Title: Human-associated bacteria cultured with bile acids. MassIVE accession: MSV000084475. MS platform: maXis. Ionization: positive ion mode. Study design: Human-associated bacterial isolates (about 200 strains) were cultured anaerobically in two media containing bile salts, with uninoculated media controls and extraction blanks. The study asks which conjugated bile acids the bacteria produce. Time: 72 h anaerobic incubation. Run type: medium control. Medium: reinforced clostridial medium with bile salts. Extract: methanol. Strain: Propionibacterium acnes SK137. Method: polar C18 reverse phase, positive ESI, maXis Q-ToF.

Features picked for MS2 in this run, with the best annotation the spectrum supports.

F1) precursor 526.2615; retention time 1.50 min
526.2664 140 C22H36N7O8+ precursor
437.2107 72
409.2325 63
391.2147 89
293.1511 68 C15H21N2O4+
227.1123 558 C8H19O7+
209.1026 158
127.0865 65 C6H11N2O+
110.0713 999 C5H8N3+
86.0977 146
C22H36N7O8+; most likely C22H35N7O8 as [M+H]+. No structure assigned.
Structure candidates for C22H35N7O8 [M+H]+, most likely first: CCC(C)C(NC(=O)CNC(=O)C(N)CCC(=O)O)C(=O)NC(Cc1cnc[nH]1)C(=O)NC(C)C(=O)O (in silico), p=14%; CC(C)CC(NC(=O)CNC(=O)C(N)CCC(=O)O)C(=O)NC(Cc1cnc[nH]1)C(=O)NC(C)C(=O)O, p=8%; other, p=78%

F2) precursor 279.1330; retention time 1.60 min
158.0272 82
137.0773 62
136.0759 999 C8H10NO+ (loss of C6H9NO3)
129.1035 53
120.0809 50
119.0491 227 C8H7O+ (loss of C6H12N2O3)
116.0702 379 C5H10NO2+ (loss of C9H9NO2)
112.0212 113
91.0544 218 C7H7+ (loss of C7H12N2O4)
84.0800 55
Tentative: tyrosyl-proline (C14H18N2O4, [M+H]+), C(=O)(C(N)Cc1ccc(O)cc1)N1CCCC1C(=O)O, or a close isomer.

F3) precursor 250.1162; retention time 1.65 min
166.0844 117 C7H13NNaO2+ (loss of C3H4N2O)
164.1136 74
121.0661 67
120.0800 999 C8H10N+ (loss of C2H7N2NaO3)
114.0633 85
110.0734 74
107.0492 108 C7H7O+ (loss of C3H10N3NaO2)
103.0537 74 C8H7+ (loss of C2H10N3NaO3)
84.0796 162
84.0458 108
C10H17N3NaO3+; most likely C10H17N3O3 as [M+Na]+. No structure assigned. Likely class: Carboxylic acids and derivatives. Another ion of the same compound would help confirm this.

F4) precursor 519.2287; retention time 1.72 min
263.1780 140
259.0922 543 C10H15N2O6+
243.1353 263 C11H19N2O4+
241.0812 233 C10H13N2O5+
230.1387 141 C11H20NO4+
215.1396 999 C10H19N2O3+
197.1287 443 C10H17N2O2+
129.1041 117
102.0543 289 C4H8NO2+
86.0972 303 C5H12N+
C21H35N4O11+; most likely C21H34N4O11 as [M+H]+. No structure assigned.
Structure candidates for C21H34N4O11 [M+H]+, most likely first: CC(C)CC(NC(=O)C(N)CCC(=O)O)C(=O)NC(CCC(=O)O)C(=O)NC(CCC(=O)O)C(=O)O (in silico), p=9%; CCC(C)C(NC(=O)C(N)CCC(=O)O)C(=O)NC(CCC(=O)O)C(=O)NC(CCC(=O)O)C(=O)O (in silico), p=4%; other, p=87%

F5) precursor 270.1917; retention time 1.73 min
270.1898 218 C12H24N5O2+ precursor
212.1447 86
211.1444 999 C11H19N2O2+ (loss of CH5N3)
183.1485 709 C10H19N2O+ (loss of C2H5N3O)
166.1233 155 C10H16NO+ (loss of C2H8N4O)
141.1027 89 C7H13N2O+ (loss of C5H11N3O)
138.1268 97 C9H16N+ (loss of C3H8N4O2)
129.1028 56 C6H13N2O+ (loss of C6H11N3O)
98.0593 364 C5H8NO+ (loss of C7H16N4O)
86.0967 104 C5H12N+ (loss of C7H12N4O2)
C12H24N5O2+; most likely C12H23N5O2 as [M+H]+. No structure assigned.
Structure candidates for C12H23N5O2 [M+H]+, most likely first: cyclo(L-Leu-Arg), CC(C)CC1NC(=O)C(CCCNC(=N)N)NC1=O, p=44%; CCC(C)C1NC(=O)C(CCCNC(=N)N)NC1=O (in silico), p=7%; other, p=49%

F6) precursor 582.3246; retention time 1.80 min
582.3257 390 C26H44N7O8+ precursor
465.2439 131 C21H33N6O6+ (loss of C5H11NO2)
368.1903 80
343.2326 79
240.1337 182 C11H18N3O3+
215.1398 336 C10H19N2O3+
130.1064 71
129.1020 999 C6H13N2O+
129.0676 104
84.0803 101 C5H10N+
C26H44N7O8+; most likely C26H43N7O8 as [M+H]+. No structure assigned. Likely class: Polypeptides.

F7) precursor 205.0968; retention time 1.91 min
188.0697 174 C11H10NO2+ (loss of NH3)
170.0589 178
159.0912 110 C10H11N2+ tryptophan immonium
146.0595 999 C9H8NO+ (loss of C2H5NO)
144.0806 373 C10H10N+ (loss of CH3NO2)
143.0720 244 C10H9N+•
142.0645 150 C10H8N+ (loss of CH5NO2)
132.0807 221 C9H10N+ (piece *Cc1c[nH]c2ccccc12)
118.0651 826 C8H8N+ (piece *c1c[nH]c2ccccc12)
117.0582 103 C8H7N+•
Level 2: Tryptophan | C11H12N2O2 | [M+H]+ | NC(Cc1c[nH]c2ccccc12)C(=O)O

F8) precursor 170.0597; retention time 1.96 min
170.0601 723 C11H8NO+ precursor
168.0782 69
142.0649 394 C10H8N+ (loss of CO)
120.0898 79
116.0556 103
115.0545 999 C9H7+ (loss of C2HNO)
113.0324 67
101.9447 75
99.0981 76
98.9567 79
C11H8NO+; most likely C11H7NO as [M+H]+. No structure assigned.

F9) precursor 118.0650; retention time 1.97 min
118.0630 155
116.0489 135
104.0595 56
103.0534 142
102.0487 59
96.9946 52
92.0569 83
91.0548 999 C7H7+ (loss of HCN)
90.0449 157
89.0388 107 C7H5+ (loss of CH3N)
The ion is C8H8N+. May be an in-source fragment.

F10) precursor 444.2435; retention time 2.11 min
244.1281 611 C10H18N3O4+
230.1132 999 C9H16N3O4+
227.1011 115
213.0884 288 C12H11N3O+•
173.1285 271 C8H17N2O2+
147.0769 510 C5H11N2O3+
133.0605 127 C4H9N2O3+
130.0505 128 C5H8NO3+
129.1031 177 C6H13N2O+
86.0964 400 C5H12N+
C19H34N5O7+; most likely C19H33N5O7 as [M+H]+. No structure assigned.

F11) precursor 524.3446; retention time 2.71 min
312.1920 118 C15H26N3O4+
310.2127 149 C16H28N3O3+
215.1388 124 C10H19N2O3+
213.1598 264 C11H21N2O2+
197.1288 745 C10H17N2O2+
185.1637 270
170.1366 199
169.1329 999 C9H17N2O+
116.0705 186 C5H10NO2+
86.0963 157 C5H12N+
C26H46N5O6+; most likely C26H45N5O6 as [M+H]+. No structure assigned.
Structure candidates for C26H45N5O6 [M+H]+, most likely first: CC(C)CC(NC(=O)C(N)C(C)C)C(=O)N1CCCC1C(=O)NC(C(=O)N1CCCC1C(=O)O)C(C)C, p=45%; CCC(C)C(NC(=O)C(N)C(C)C)C(=O)N1CCCC1C(=O)NC(C(=O)N1CCCC1C(=O)O)C(C)C (in silico), p=5%; other, p=50%

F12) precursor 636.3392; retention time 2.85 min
376.1860 290 C19H26N3O5+
279.1333 187 C14H19N2O4+
261.1583 145
261.1231 639 C14H17N2O3+
234.1313 171
233.1662 129 C14H21N2O+
233.1279 999 C13H17N2O2+
120.0805 428 C8H10N+
116.0703 259 C5H10NO2+
86.0977 151
C34H46N5O7+; most likely C34H45N5O7 as [M+H]+. No structure assigned.
Structure candidates for C34H45N5O7 [M+H]+, most likely first: CCC(C)C(NC(=O)C(N)Cc1ccccc1)C(=O)N1CCCC1C(=O)NC(Cc1ccc(O)cc1)C(=O)N1CCCC1C(=O)O (in silico), p=7%; CC(C)CC(NC(=O)C(N)Cc1ccccc1)C(=O)N1CCCC1C(=O)NC(Cc1ccc(O)cc1)C(=O)N1CCCC1C(=O)O (in silico), p=5%; other, p=88%

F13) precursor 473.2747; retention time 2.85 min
245.1248 102 C9H17N4O4+
230.1536 76 C15H20NO+
229.1535 999 C11H21N2O3+
217.1316 293
211.1415 68
201.1262 39
183.1478 116
120.0822 83
116.0682 48
86.0963 118 C5H12N+
The ion is C25H37N4O5+.

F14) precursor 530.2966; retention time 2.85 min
302.1483 54 C16H20N3O3+
284.1404 51
230.1572 133
229.1544 999 C11H21N2O3+
217.1328 41 C13H17N2O+
183.1498 44 C10H19N2O+
156.0828 50
155.0812 486 C7H11N2O2+
127.0866 296 C6H11N2O+
120.0802 107 C8H10N+
C27H40N5O6+; most likely C27H39N5O6 as [M+H]+. No structure assigned. Likely class: Polypeptides.
Structure candidates for C27H39N5O6 [M+H]+, most likely first: CCC(C)C(NC(=O)C1CCCN1C(=O)C(Cc1ccccc1)NC(=O)C1CCCN1C(=O)CN)C(=O)O, p=49%; CC(C)CC(NC(=O)C1CCCN1C(=O)C(Cc1ccccc1)NC(=O)C1CCCN1C(=O)CN)C(=O)O, p=21%; other, p=30%

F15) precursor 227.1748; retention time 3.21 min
212.0949 105
210.1021 94
197.1080 94
182.1521 235
174.9826 122
154.1595 512 C10H20N+ (loss of C2H3NO2)
114.0902 218
114.0428 296
113.0344 94 C4H5N2O2+ (loss of C8H18)
86.0973 999 C5H12N+ (loss of C7H11NO2)
The ion is C12H23N2O2+. Likely class: Carboxylic acids and derivatives.

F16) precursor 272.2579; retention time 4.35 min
272.2602 169 C16H34NO2+ precursor
256.2624 278
255.2480 169
254.2474 999 C16H32NO+ (loss of H2O)
106.0872 160 C4H12NO2+ (loss of C12H22)
102.0902 146
100.0758 150 C5H10NO+ (loss of C11H24O)
99.9891 121
88.0752 164 C4H10NO+ (loss of C12H24O)
86.0602 136 C4H8NO+ (loss of C12H26O)
The ion is C16H34NO2+.

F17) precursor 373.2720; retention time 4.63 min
356.2651 287
355.2639 999 C24H35O2+ (loss of H2O)
319.2403 146 C24H31+ (loss of 3 H2O)
254.2031 157 C19H26+•
247.1705 170 C16H23O2+ (loss of C8H14O)
245.1511 240
239.1791 292 C18H23+ (loss of C6H14O3)
185.1318 215 C14H17+ (loss of C10H20O3)
161.1293 148
145.1018 314 C11H13+
Tentative composition C24H37O3+. Likely class: Steroids and steroid derivatives.

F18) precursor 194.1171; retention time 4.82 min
194.1178 224 C11H16NO2+ precursor
136.9306 50
136.0485 165
136.0262 63
135.0443 999 C8H7O2+ (loss of C3H9N)
116.9738 38
107.0497 896 C7H7O+ (loss of C4H9NO)
100.9380 59
98.0602 118 C5H8NO+ (loss of C6H8O)
91.0524 55
The ion is C11H16NO2+.
Structure candidates, most likely first: (4-carboxyphenyl)methyl-trimethylazanium, C[N+](C)(C)Cc1ccc(C(=O)O)cc1 as [M]+, p=14%; 2-phenyl-2-(trimethylazaniumyl)acetate, C[N+](C)(C)C(C(=O)[O-])c1ccccc1 as [M+H]+, p=3%; C[N+](C)(C)CC(=O)c1ccc(O)cc1 as [M]+ (in silico), p=3%; other, p=80%

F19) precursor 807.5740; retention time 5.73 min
434.2933 35
433.2922 185
417.2864 44
416.2841 266
415.2812 999 C24H40NaO4+
The ion is C48H80NaO8+. Likely class: Steroids and steroid derivatives.

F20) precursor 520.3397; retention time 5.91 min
477.2578 178
467.2610 632
453.7266 144
450.2561 358
449.2598 999
432.2527 286 C21H39NO6P+ (loss of C5H12O)
431.2446 932 C21H38NO6P+•
395.2284 241
184.0750 452 C12H10NO+
128.9561 257
Lipid: LPC 18:2 (C26H50NO7P, [M+H]+).
